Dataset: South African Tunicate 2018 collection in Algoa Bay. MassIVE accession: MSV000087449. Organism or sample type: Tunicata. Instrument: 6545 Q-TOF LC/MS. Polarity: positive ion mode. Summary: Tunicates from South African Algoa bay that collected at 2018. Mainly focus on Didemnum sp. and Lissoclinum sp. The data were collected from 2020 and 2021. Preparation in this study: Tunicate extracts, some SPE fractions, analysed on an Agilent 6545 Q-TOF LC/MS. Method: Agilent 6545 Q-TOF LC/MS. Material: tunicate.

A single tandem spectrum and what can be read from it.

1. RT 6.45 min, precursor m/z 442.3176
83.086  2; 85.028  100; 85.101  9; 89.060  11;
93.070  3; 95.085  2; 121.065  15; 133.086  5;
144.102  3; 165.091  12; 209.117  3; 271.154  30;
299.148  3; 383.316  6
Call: CAR 17:2;O2, C24H43NO6, [M+H]+; acylcarnitine by its class-specific fragments. Only the carbons, unsaturation and extra oxygens of the chain are known.
Annotated peaks: 383.316: C23H43O4+; 271.154: C14H23O5+; 165.091: C10H13O2+; 121.065: C8H9O+; 85.101: C6H13+; 85.028: C4H5O2+
